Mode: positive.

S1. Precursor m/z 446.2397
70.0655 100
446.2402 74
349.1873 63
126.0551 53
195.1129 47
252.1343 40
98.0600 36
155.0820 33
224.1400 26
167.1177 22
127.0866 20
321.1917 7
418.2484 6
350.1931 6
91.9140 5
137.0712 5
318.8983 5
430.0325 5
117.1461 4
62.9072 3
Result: Likely formula C22H31N5O5 ([M+H]+, ion C22H32N5O5+). Class: Carboxylic acids and derivatives. Confidence 0.99. Retention 41 s.
Ranked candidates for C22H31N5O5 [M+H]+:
  O=C1NCC(=O)N2CCCC2C(=O)N2CCCC2C(=O)N2CCCC2C(=O)N2CCCC12 (in silico) 20%
  not listed 80%
Annotated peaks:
  m/z 446.2402 C22H32N5O5+ (precursor)
  m/z 349.1873 C17H25N4O4+
  m/z 321.1917 C16H25N4O3+
  m/z 252.1343 C12H18N3O3+
  m/z 224.1400 C11H18N3O2+
  m/z 195.1129 C10H15N2O2+
  m/z 167.1177 C9H15N2O+
  m/z 155.0820 C7H11N2O2+
  m/z 137.0712 C7H9N2O+
  m/z 127.0866 C6H11N2O+
  m/z 126.0551 C6H8NO2+
  m/z 98.0600 C5H8NO+
  m/z 70.0655 C4H8N+

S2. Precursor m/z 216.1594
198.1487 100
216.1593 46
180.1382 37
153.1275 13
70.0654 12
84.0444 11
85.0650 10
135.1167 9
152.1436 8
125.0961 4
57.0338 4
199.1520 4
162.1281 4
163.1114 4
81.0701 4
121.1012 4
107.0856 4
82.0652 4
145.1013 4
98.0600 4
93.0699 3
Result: Likely formula C11H21NO3 ([M+H]+, ion C11H22NO3+). Confidence 0.93. Retention 140 s.
Annotated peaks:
  m/z 216.1593 C11H22NO3+ (precursor)
  m/z 198.1487 C11H20NO2+
  m/z 180.1382 C11H18NO+
  m/z 163.1114 C11H15O+
  m/z 162.1281 C11H16N+
  m/z 153.1275 C10H17O+
  m/z 152.1436 C10H18N+
  m/z 135.1167 C10H15+
  m/z 125.0961 C8H13O+
  m/z 121.1012 C9H13+
  m/z 107.0856 C8H11+
  m/z 85.0650 C5H9O+
  m/z 84.0444 C4H6NO+
  m/z 81.0701 C6H9+
  m/z 70.0654 C4H8N+
  m/z 57.0338 C3H5O+

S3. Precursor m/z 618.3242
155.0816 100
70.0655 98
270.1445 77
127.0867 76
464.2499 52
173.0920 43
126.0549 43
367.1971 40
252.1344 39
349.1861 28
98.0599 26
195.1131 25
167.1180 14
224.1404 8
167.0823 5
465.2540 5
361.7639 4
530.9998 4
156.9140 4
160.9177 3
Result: Likely formula C29H43N7O8 ([M+H]+, ion C29H44N7O8+). Confidence 0.98. Retention 44 s.
Ranked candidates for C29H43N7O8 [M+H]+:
  NCC(=O)N1CCCC1C(=O)N1CCCC1C(=O)N1CCCC1C(=O)N1CCCC1C(=O)N1CCCC1C(=O)NCC(=O)O (in silico) 20%
  not listed 80%
Annotated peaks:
  m/z 464.2499 C22H34N5O6+
  m/z 367.1971 C17H27N4O5+
  m/z 270.1445 C12H20N3O4+
  m/z 252.1344 C12H18N3O3+
  m/z 195.1131 C10H15N2O2+
  m/z 173.0920 C7H13N2O3+
  m/z 167.1180 C9H15N2O+
  m/z 167.0823 C8H11N2O2+
  m/z 155.0816 C7H11N2O2+
  m/z 127.0867 C6H11N2O+
  m/z 126.0549 C6H8NO2+
  m/z 98.0599 C5H8NO+
  m/z 70.0655 C4H8N+

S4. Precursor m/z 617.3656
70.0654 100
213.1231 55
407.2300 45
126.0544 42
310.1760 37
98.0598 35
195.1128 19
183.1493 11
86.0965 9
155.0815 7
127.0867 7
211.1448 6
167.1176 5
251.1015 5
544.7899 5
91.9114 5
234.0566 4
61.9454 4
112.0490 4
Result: Likely formula C31H48N6O7 ([M+H]+, ion C31H49N6O7+). Confidence 0.98. Retention 141 s.
Ranked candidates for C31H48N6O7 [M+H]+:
  CC(C)CC(N)C(=O)N1CCCC1C(=O)N1CCCC1C(=O)N1CCCC1C(=O)N1CCCC1C(=O)N1CCCC1C(=O)O 23%
  CCC(C)C(N)C(=O)N1CCCC1C(=O)N1CCCC1C(=O)N1CCCC1C(=O)N1CCCC1C(=O)N1CCCC1C(=O)O (in silico) 12%
  not listed 65%
Annotated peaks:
  m/z 407.2300 C20H31N4O5+
  m/z 310.1760 C15H24N3O4+
  m/z 213.1231 C10H17N2O3+
  m/z 211.1448 C11H19N2O2+
  m/z 195.1128 C10H15N2O2+
  m/z 183.1493 C10H19N2O+
  m/z 167.1176 C9H15N2O+
  m/z 155.0815 C7H11N2O2+
  m/z 127.0867 C6H11N2O+
  m/z 126.0544 C6H8NO2+
  m/z 98.0598 C5H8NO+
  m/z 86.0965 C5H12N+
  m/z 70.0654 C4H8N+

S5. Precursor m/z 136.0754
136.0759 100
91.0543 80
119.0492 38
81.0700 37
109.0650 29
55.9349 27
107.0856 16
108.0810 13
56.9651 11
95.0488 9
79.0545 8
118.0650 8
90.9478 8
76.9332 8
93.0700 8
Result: Composition C8H10NO+; not identified further. Confidence 1.00. Retention 68 s.
Annotated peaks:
  m/z 136.0759 C8H10NO+ (precursor)
  m/z 119.0492 C8H7O+
  m/z 118.0650 C8H8N+
  m/z 109.0650 C7H9O+
  m/z 108.0810 C7H10N+
  m/z 95.0488 C6H7O+
  m/z 93.0700 C7H9+
  m/z 91.0543 C7H7+
  m/z 81.0700 C6H9+
  m/z 79.0545 C6H7+

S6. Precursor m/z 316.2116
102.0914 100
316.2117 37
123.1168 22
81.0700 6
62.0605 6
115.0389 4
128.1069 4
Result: Likely formula C16H29NO5 ([M+H]+, ion C16H30NO5+). Confidence 0.92. Retention 123 s.
Ranked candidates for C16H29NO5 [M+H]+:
  COC(=O)CCC(=O)OCCN1C(C)(C)CC(O)CC1(C)C 11%
  CC1(C)CC(OC(=O)CCCC(=O)O)CC(C)(C)N1CCO (in silico) 3%
  COC(=O)CCC(=O)OC1CC(C)(C)N(CCO)C(C)(C)C1 (in silico) 3%
  not listed 83%
Annotated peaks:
  m/z 316.2117 C16H30NO5+ (precursor)
  m/z 123.1168 C9H15+
  m/z 115.0389 C5H7O3+
  m/z 102.0914 C5H12NO+
  m/z 81.0700 C6H9+
  m/z 62.0605 C2H8NO+

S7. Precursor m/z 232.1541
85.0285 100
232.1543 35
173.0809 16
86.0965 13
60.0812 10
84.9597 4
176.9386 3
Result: Lipid: CAR 4:0 (C11H21NO4, [M+H]+). Branching and the place of the chain on the backbone are not determined. Retention 38 s.
Annotated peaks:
  m/z 232.1543 C11H22NO4+ (precursor)
  m/z 173.0809 C8H13O4+
  m/z 86.0965 C5H12N+
  m/z 85.0285 C4H5O2+
  m/z 60.0812 C3H10N+

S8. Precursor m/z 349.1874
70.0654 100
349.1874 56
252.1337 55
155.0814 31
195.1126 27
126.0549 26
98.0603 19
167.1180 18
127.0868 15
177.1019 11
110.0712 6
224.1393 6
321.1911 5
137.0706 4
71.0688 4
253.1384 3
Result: Likely formula C17H24N4O4 ([M+H]+, ion C17H25N4O4+). Confidence 0.95. Retention 36 s.
Ranked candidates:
  O=C1NCC(=O)N2CCCC2C(=O)N2CCCC2C(=O)N2CCCC12 as [M+H]+ (in silico) 14%
  O=C(O)C1CCCN1C(=O)CNC(=O)C1CCCN1C(=O)C1CCCN1 as [M+H-H2O]+ (in silico) 4%
  not listed 82%
Annotated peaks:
  m/z 349.1874 C17H25N4O4+ (precursor)
  m/z 321.1911 C16H25N4O3+
  m/z 252.1337 C12H18N3O3+
  m/z 224.1393 C11H18N3O2+
  m/z 195.1126 C10H15N2O2+
  m/z 177.1019 C10H13N2O+
  m/z 167.1180 C9H15N2O+
  m/z 155.0814 C7H11N2O2+
  m/z 137.0706 C7H9N2O+
  m/z 127.0868 C6H11N2O+
  m/z 126.0549 C6H8NO2+
  m/z 110.0712 C5H8N3+
  m/z 98.0603 C5H8NO+
  m/z 70.0654 C4H8N+

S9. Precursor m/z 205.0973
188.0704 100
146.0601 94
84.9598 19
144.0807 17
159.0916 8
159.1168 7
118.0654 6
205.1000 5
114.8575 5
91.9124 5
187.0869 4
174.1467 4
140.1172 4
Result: Neutral formula C11H12N2O2 ([M+H]+); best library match Tryptophan, SMILES NC(Cc1c[nH]c2ccccc12)C(=O)O. Ambiguous: O=C(O)CNCc1c[nH]c2ccccc12 fits too. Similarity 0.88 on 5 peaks. Retention 51 s.
Annotated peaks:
  m/z 188.0704 C11H10NO2+
  m/z 159.0916 C10H11N2+
  m/z 146.0601 C9H8NO+
  m/z 144.0807 C10H10N+
  m/z 118.0654 C8H8N+

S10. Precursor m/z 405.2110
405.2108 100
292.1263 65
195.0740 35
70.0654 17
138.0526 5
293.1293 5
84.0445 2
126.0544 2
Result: Likely formula C18H30N4O5 ([M+Na]+, ion C18H30N4NaO5+). Confidence 0.96. Retention 131 s.
Ranked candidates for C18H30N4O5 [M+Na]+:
  CC(C)CC(NC(=O)C1CCCN1C(=O)C1CCCN1C(=O)CN)C(=O)O (in silico) 9%
  CCC(C)C(NC(=O)C1CCCN1C(=O)C1CCCN1C(=O)CN)C(=O)O (in silico) 7%
  not listed 84%
Annotated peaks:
  m/z 405.2108 C18H30N4NaO5+ (precursor)
  m/z 292.1263 C12H19N3NaO4+
  m/z 195.0740 C7H12N2NaO3+
  m/z 138.0526 C5H9NNaO2+
  m/z 70.0654 C4H8N+

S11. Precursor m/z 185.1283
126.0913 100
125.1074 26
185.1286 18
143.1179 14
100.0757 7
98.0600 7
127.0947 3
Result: Composition C9H17N2O2+; not identified further. Confidence 1.00. Retention 39 s.
Annotated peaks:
  m/z 185.1286 C9H17N2O2+ (precursor)
  m/z 143.1179 C7H15N2O+
  m/z 126.0913 C7H12NO+
  m/z 125.1074 C7H13N2+
  m/z 100.0757 C5H10NO+
  m/z 98.0600 C5H8NO+

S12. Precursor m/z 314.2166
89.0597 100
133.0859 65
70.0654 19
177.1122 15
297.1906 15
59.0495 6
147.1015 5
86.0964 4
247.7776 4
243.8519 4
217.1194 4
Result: Likely formula C13H28O7 ([M+NH4]+, ion C13H32NO7+). Confidence 0.97. Retention 140 s.
Ranked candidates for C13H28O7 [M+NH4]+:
  hexaethylene glycol monomethyl ether, COCCOCCOCCOCCOCCOCCO 30%
  OCCCOCCOCCOCCOCCOCCO 25%
  CC(O)COCCOCCOCCOCCOCCO 7%
  not listed 38%
Annotated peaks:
  m/z 297.1906 C13H29O7+
  m/z 147.1015 C7H15O3+
  m/z 133.0859 C6H13O3+
  m/z 89.0597 C4H9O2+
  m/z 59.0495 C3H7O+

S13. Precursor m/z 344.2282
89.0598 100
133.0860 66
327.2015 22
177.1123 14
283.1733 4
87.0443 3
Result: [M+NH4]+ of C14H30O8: heptaethylene glycol, OCCOCCOCCOCCOCCOCCOCCO. Confidence 0.96. Retention 134 s.
Ranked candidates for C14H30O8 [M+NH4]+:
  heptaethylene glycol, OCCOCCOCCOCCOCCOCCOCCO 96%
  not listed 4%
Annotated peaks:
  m/z 327.2015 C14H31O8+
  m/z 177.1123 C8H17O4+ (piece *CCOCCOCCOCCO)
  m/z 133.0860 C6H13O3+ (piece *CCOCCOCCO)
  m/z 89.0598 C4H9O2+ (piece *CCOCCO)

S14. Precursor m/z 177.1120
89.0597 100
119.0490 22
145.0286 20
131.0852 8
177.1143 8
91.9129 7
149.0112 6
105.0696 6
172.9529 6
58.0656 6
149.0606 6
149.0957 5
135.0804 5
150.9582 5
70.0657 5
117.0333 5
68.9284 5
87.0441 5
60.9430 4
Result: Composition C8H17O4+; not identified further. Confidence 0.94. Retention 112 s.
Annotated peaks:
  m/z 177.1143 C8H17O4+ (precursor)
  m/z 105.0696 C8H9+
  m/z 89.0597 C4H9O2+
  m/z 87.0441 C4H7O2+

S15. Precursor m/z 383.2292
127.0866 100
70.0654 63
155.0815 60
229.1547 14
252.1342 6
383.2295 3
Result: Likely formula C18H30N4O5 ([M+H]+, ion C18H31N4O5+). Confidence 1.00. Retention 130 s.
Ranked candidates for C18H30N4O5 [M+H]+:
  CC(C)CC(NC(=O)C1CCCN1C(=O)C1CCCN1C(=O)CN)C(=O)O (in silico) 10%
  CCC(C)C(NC(=O)C1CCCN1C(=O)C1CCCN1C(=O)CN)C(=O)O (in silico) 6%
  not listed 84%
Annotated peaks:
  m/z 383.2295 C18H31N4O5+ (precursor)
  m/z 252.1342 C12H18N3O3+
  m/z 229.1547 C11H21N2O3+
  m/z 155.0815 C7H11N2O2+
  m/z 127.0866 C6H11N2O+
  m/z 70.0654 C4H8N+

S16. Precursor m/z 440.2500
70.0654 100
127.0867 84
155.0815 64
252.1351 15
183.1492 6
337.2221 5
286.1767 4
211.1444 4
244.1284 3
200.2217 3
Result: Likely formula C20H33N5O6 ([M+H]+, ion C20H34N5O6+). Confidence 1.00. Retention 111 s.
Ranked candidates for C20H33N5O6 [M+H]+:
  CCC(C)C(NC(=O)C1CCCN1C(=O)C1CCCN1C(=O)CN)C(=O)NCC(=O)O (in silico) 8%
  CC(C)CC(NC(=O)C1CCCN1C(=O)C1CCCN1C(=O)CN)C(=O)NCC(=O)O (in silico) 4%
  not listed 88%
Annotated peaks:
  m/z 286.1767 C13H24N3O4+
  m/z 252.1351 C12H18N3O3+
  m/z 211.1444 C11H19N2O2+
  m/z 183.1492 C10H19N2O+
  m/z 155.0815 C7H11N2O2+
  m/z 127.0867 C6H11N2O+
  m/z 70.0654 C4H8N+

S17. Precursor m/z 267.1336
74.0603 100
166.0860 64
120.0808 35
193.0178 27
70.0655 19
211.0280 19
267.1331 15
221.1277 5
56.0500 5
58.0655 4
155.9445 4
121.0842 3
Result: Tentative: H-Thr-Phe-OH (C13H18N2O4, [M+H]+), c1ccccc1CC(NC(=O)C(N)C(C)O)C(=O)O, or a close isomer. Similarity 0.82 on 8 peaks. Retention 57 s.
Annotated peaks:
  m/z 267.1331 C13H19N2O4+ (precursor)
  m/z 221.1277 C12H17N2O2+
  m/z 166.0860 C9H12NO2+
  m/z 120.0808 C8H10N+
  m/z 74.0603 C3H8NO+
  m/z 70.0655 C4H8N+
  m/z 58.0655 C3H8N+
  m/z 56.0500 C3H6N+

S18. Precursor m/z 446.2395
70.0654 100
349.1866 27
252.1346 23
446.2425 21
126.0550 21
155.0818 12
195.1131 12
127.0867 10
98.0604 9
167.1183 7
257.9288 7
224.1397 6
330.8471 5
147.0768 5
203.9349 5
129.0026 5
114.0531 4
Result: Likely formula C22H31N5O5 ([M+H]+, ion C22H32N5O5+). Confidence 0.98. Retention 127 s.
Ranked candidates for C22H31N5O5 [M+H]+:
  O=C1NCC(=O)N2CCCC2C(=O)N2CCCC2C(=O)N2CCCC2C(=O)N2CCCC12 (in silico) 20%
  not listed 80%
Annotated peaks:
  m/z 446.2425 C22H32N5O5+ (precursor)
  m/z 349.1866 C17H25N4O4+
  m/z 252.1346 C12H18N3O3+
  m/z 224.1397 C11H18N3O2+
  m/z 195.1131 C10H15N2O2+
  m/z 167.1183 C9H15N2O+
  m/z 155.0818 C7H11N2O2+
  m/z 147.0768 C5H11N2O3+
  m/z 127.0867 C6H11N2O+
  m/z 126.0550 C6H8NO2+
  m/z 98.0604 C5H8NO+
  m/z 70.0654 C4H8N+

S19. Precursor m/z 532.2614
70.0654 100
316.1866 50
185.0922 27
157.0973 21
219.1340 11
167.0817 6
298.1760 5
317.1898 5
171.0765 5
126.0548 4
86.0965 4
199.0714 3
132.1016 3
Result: Likely formula C22H37N5O10 ([M+H]+, ion C22H38N5O10+). Confidence 0.99. Retention 132 s.
Annotated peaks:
  m/z 316.1866 C14H26N3O5+
  m/z 298.1760 C14H24N3O4+
  m/z 219.1340 C9H19N2O4+
  m/z 185.0922 C8H13N2O3+
  m/z 171.0765 C7H11N2O3+
  m/z 167.0817 C8H11N2O2+
  m/z 157.0973 C7H13N2O2+
  m/z 126.0548 C6H8NO2+
  m/z 70.0654 C4H8N+

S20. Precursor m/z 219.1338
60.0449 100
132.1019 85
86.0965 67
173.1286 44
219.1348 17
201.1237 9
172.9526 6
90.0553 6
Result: [M+H]+, C9H18N2O4, CC(C)CC(NC(=O)C(N)CO)C(=O)O, Serylleucine [level 2] Isomers are not excluded. Retention 34 s.
Annotated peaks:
  m/z 219.1348 C9H19N2O4+ (precursor)
  m/z 201.1237 C9H17N2O3+
  m/z 173.1286 C8H17N2O2+
  m/z 132.1019 C6H14NO2+
  m/z 90.0553 C3H8NO2+
  m/z 86.0965 C5H12N+
  m/z 60.0449 C2H6NO+

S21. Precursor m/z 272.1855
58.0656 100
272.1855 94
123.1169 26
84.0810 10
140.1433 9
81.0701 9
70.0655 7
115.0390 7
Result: Likely formula C14H25NO4 ([M+H]+, ion C14H26NO4+). Confidence 0.98. Retention 133 s.
Ranked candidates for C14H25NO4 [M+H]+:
  COC(=O)CCC(=O)OC1CC(C)(C)NC(C)(C)C1 25%
  CC1(C)CC(OC(=O)CCCC(=O)O)CC(C)(C)N1 23%
  CC(CC(=O)OC1CC(C)(C)NC(C)(C)C1)C(=O)O 4%
  not listed 48%
Annotated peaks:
  m/z 272.1855 C14H26NO4+ (precursor)
  m/z 140.1433 C9H18N+
  m/z 123.1169 C9H15+
  m/z 115.0390 C5H7O3+
  m/z 84.0810 C5H10N+
  m/z 81.0701 C6H9+
  m/z 70.0655 C4H8N+
  m/z 58.0656 C3H8N+

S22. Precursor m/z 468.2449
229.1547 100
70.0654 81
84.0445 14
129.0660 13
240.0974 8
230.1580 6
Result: Composition C21H34N5O7+; not identified further. Confidence 0.99. Retention 99 s.
Annotated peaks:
  m/z 240.0974 C10H14N3O4+
  m/z 229.1547 C11H21N2O3+
  m/z 129.0660 C5H9N2O2+
  m/z 84.0445 C4H6NO+
  m/z 70.0654 C4H8N+

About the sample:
Species: Homo sapiens
Mass spectrometer: Q Exactive
Preparation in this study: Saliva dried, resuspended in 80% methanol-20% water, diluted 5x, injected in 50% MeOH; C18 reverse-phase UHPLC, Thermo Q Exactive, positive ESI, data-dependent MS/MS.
Material: saliva
Extract: 80% methanol
Time: 19:00 h
Title: SEED - Saliva Dataset
Repository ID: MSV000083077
